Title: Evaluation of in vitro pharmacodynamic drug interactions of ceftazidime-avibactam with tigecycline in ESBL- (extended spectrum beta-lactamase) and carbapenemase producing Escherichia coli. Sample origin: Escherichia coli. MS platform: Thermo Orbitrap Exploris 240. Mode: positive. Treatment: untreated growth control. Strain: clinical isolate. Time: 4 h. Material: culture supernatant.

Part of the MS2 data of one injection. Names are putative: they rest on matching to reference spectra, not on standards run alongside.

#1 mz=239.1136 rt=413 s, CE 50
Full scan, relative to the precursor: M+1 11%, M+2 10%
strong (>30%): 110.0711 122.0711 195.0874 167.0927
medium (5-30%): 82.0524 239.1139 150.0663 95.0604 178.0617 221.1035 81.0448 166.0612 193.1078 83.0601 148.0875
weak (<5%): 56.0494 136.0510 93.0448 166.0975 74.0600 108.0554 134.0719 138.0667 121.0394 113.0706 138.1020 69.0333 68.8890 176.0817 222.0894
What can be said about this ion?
C10H15N4O3+; most likely C10H14N4O3 as [M+H]+. No structure assigned.
Chance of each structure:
CC(O)C1NC(=O)C(Cc2cnc[nH]2)NC1=O as [M+H]+ (in silico): 0.13
Thr-His, CC(O)C(N)C(=O)NC(Cc1cnc[nH]1)C(=O)O as [M+H-H2O]+: 0.10
something else: 0.77
Peak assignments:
239.1139 C10H15N4O3+ (precursor)
221.1035 C10H13N4O2+ (H2O lost)
195.0874 C8H11N4O2+ (C2H4O lost)
193.1078 C9H13N4O+ (CH2O2 lost)
178.0617 C8H8N3O2+ (C2H7NO lost)
167.0927 C7H11N4O+ (C3H4O2 lost)
166.0975 C8H12N3O+ (C2H3NO2 lost)
166.0612 C7H8N3O2+ (C3H7NO lost)
150.0663 C7H8N3O+ (C3H7NO2 lost)
148.0875 C8H10N3+ (C2H5NO3 lost)
136.0510 C6H6N3O+
122.0711 C6H8N3+
110.0711 C5H8N3+
108.0554 C5H6N3+
95.0604 C5H7N2+
93.0448 C5H5N2+
83.0601 C4H7N2+
81.0448 C4H5N2+
74.0600 C3H8NO+
56.0494 C3H6N+

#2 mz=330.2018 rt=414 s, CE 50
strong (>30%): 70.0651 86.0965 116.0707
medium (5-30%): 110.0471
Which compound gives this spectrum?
Ion formula C15H28N3O5+; adduct and structure open.
Chance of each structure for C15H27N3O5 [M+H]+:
Ile-Thr-Pro, CCC(C)C(N)C(=O)NC(C(=O)N1CCCC1C(=O)O)C(C)O: 0.08
Thr-Ile-Pro, CCC(C)C(NC(=O)C(N)C(C)O)C(=O)N1CCCC1C(=O)O: 0.06
Thr-Leu-Pro, CC(C)CC(NC(=O)C(N)C(C)O)C(=O)N1CCCC1C(=O)O: 0.03
something else: 0.83
Peak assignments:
116.0707 C5H10NO2+
110.0471 C5H6N2O+•
86.0965 C5H12N+
70.0651 C4H8N+

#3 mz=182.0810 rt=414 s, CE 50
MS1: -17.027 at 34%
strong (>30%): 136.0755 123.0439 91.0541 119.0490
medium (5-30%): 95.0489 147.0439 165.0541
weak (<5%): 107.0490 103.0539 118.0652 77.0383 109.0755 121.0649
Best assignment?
C9H11NO3, seen as [M+H]+. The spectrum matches Tyrosine, NC(Cc1ccc(O)cc1)C(=O)O (MSI level 2).
Peak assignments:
165.0541 C9H9O3+ (NH3 lost)
147.0439 C9H7O2+ (H2O + NH3 lost)
136.0755 C8H10NO+ (CH2O2 lost)
123.0439 C7H7O2+ (C2H5NO lost)
121.0649 C8H9O+ (CH3NO2 lost)
119.0490 C8H7O+ (CH5NO2 lost)
118.0652 C8H8N+ (CH2O2 + H2O lost)
107.0490 C7H7O+ (C2H5NO2 lost)
103.0539 C8H7+ (CH5NO3 lost)
95.0489 C6H7O+ (C3H5NO2 lost)
91.0541 C7H7+ (C2H5NO3 lost)

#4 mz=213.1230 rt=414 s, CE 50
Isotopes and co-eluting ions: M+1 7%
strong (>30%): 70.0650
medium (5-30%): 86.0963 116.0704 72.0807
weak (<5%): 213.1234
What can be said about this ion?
Ion formula C10H17N2O3+; adduct and structure open.
Peak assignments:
213.1234 C10H17N2O3+ (precursor)
116.0704 C5H10NO2+ (C5H7NO lost)
86.0963 C5H12N+
72.0807 C4H10N+
70.0650 C4H8N+

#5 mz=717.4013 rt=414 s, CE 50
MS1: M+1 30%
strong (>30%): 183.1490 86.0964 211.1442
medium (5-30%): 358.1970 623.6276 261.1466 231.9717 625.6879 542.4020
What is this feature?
Unassigned.

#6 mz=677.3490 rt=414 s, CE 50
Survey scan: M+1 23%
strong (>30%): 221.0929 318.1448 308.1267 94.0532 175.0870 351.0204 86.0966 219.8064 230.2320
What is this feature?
Not annotated.

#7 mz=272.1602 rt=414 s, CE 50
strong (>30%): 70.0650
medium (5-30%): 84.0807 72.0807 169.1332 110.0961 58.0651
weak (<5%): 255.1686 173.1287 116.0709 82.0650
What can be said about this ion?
C12H22N3O4+; most likely C12H21N3O4 as [M+H]+. No structure assigned.
Chance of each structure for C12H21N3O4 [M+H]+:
Pro-Val-Gly, CC(C)C(NC(=O)C1CCCN1)C(=O)NCC(=O)O: 0.30
Pro-Gly-Val, CC(C)C(NC(=O)CNC(=O)C1CCCN1)C(=O)O: 0.04
something else: 0.66
Peak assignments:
169.1332 C9H17N2O+
110.0961 C7H12N+
84.0807 C5H10N+
72.0807 C4H10N+
70.0650 C4H8N+
58.0651 C3H8N+

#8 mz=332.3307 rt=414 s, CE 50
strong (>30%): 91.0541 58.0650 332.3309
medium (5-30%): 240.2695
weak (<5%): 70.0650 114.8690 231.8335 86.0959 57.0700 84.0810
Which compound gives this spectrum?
Ion formula C23H42N+; adduct and structure open.
Peak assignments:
332.3309 C23H42N+ (precursor)
91.0541 C7H7+
58.0650 C3H8N+

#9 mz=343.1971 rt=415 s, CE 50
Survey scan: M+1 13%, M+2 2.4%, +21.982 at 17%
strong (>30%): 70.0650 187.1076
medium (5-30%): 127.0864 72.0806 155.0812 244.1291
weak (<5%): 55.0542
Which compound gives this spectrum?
C15H27N4O5+; most likely C15H26N4O5 as [M+H]+. No structure assigned. Likely class: Polypeptides.
Chance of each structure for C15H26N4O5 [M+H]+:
CC(NC(=O)C1CCCN1C(=O)CNC(=O)C(N)C(C)C)C(=O)O (in silico): 0.23
something else: 0.77
Peak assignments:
244.1291 C10H18N3O4+ (C5H9NO lost)
187.1076 C8H15N2O3+
155.0812 C7H11N2O2+
127.0864 C6H11N2O+
72.0806 C4H10N+
70.0650 C4H8N+

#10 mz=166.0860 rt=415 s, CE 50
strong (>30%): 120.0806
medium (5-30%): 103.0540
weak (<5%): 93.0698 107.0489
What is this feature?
Neutral formula C9H11NO2 ([M+H]+); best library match Phenylalanine, SMILES NC(Cc1ccccc1)C(=O)O.
Peak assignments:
120.0806 C8H10N+ (CH2O2 lost)
107.0489 C7H7O+ (C2H5NO lost)
103.0540 C8H7+ (CH5NO2 lost)
93.0698 C7H9+ (C2H3NO2 lost)

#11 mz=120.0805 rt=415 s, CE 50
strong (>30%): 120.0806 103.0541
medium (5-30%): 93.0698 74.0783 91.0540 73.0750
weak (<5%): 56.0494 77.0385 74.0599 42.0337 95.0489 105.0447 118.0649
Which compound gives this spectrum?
Ion formula C8H10N+; adduct and structure open. May be an in-source fragment.
Peak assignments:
120.0806 C8H10N+ (precursor)
103.0541 C8H7+ (NH3 lost)
93.0698 C7H9+ (HCN lost)
91.0540 C7H7+ (CH3N lost)
77.0385 C6H5+ (C2H5N lost)
56.0494 C3H6N+ (C5H4 lost)

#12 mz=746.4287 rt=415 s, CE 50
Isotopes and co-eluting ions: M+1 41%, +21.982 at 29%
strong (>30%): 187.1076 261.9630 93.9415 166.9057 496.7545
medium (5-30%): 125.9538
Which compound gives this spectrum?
Unassigned.

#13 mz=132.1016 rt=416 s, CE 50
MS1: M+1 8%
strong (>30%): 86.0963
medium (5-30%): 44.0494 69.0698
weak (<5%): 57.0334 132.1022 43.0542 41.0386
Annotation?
C6H13NO2, [M+H]+: Leucine or an isomer (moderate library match). CC(C)CC(N)C(=O)O Alternative with the same formula: Norleucine (CCCCC(N)C(=O)O).
Peak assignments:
132.1022 C6H14NO2+ (precursor)
86.0963 C5H12N+ (CH2O2 lost)
69.0698 C5H9+ (CH5NO2 lost)
44.0494 C2H6N+ (C4H8O2 lost)
43.0542 C3H7+ (C3H7NO2 lost)
41.0386 C3H5+ (C3H9NO2 lost)

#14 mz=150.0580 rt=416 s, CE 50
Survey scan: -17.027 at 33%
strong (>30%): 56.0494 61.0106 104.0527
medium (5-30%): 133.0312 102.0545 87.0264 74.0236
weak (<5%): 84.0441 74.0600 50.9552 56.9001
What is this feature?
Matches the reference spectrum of Methionine. Formula C5H11NO2S, ion [M+H]+, structure CSCCC(N)C(=O)O. A positional isomer or stereoisomer could give the same spectrum.
Peak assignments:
133.0312 C5H9O2S+ (NH3 lost)
104.0527 C4H10NS+ (CH2O2 lost)
102.0545 C4H8NO2+ (CH4S lost)
87.0264 C4H7S+ (CH5NO2 lost)
84.0441 C4H6NO+ (CH6OS lost)
74.0600 C3H8NO+ (C2H4OS lost)
74.0236 C2H4NO2+ (C3H8S lost)
61.0106 C2H5S+ (C3H7NO2 lost)
56.0494 C3H6N+ (C2H6O2S lost)

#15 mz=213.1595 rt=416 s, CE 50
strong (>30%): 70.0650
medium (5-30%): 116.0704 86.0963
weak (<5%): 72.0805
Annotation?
Ion formula C11H21N2O2+; adduct and structure open.
Peak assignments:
116.0704 C5H10NO2+ (C6H11N lost)
86.0963 C5H12N+
70.0650 C4H8N+

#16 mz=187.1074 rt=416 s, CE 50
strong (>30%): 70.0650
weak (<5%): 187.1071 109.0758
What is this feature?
Ion formula C8H15N2O3+; adduct and structure open. May be an in-source fragment.
Peak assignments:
187.1071 C8H15N2O3+ (precursor)
70.0650 C4H8N+

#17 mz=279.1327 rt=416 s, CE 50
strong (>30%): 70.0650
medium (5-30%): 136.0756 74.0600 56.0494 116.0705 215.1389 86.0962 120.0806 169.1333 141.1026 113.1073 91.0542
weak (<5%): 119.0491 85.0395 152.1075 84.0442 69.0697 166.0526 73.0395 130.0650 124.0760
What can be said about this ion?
C14H19N2O4+; most likely C14H18N2O4 as [M+H]+. No structure assigned.
Chance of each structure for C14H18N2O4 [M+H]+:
tyrosyl-proline, NC(Cc1ccc(O)cc1)C(=O)N1CCCC1C(=O)O: 0.30
prolyltyrosine, O=C(O)C(Cc1ccc(O)cc1)NC(=O)C1CCCN1: 0.12
something else: 0.58
Peak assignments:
141.1026 C7H13N2O+
136.0756 C8H10NO+
120.0806 C8H10N+
119.0491 C8H7O+
116.0705 C5H10NO2+
113.1073 C6H13N2+
91.0542 C7H7+
86.0962 C5H12N+
85.0395 C3H5N2O+
74.0600 C3H8NO+
70.0650 C4H8N+
56.0494 C3H6N+

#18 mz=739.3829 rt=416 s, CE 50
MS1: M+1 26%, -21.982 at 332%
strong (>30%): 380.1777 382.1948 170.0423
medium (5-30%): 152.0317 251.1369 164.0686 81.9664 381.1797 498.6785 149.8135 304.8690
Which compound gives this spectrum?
Unassigned.
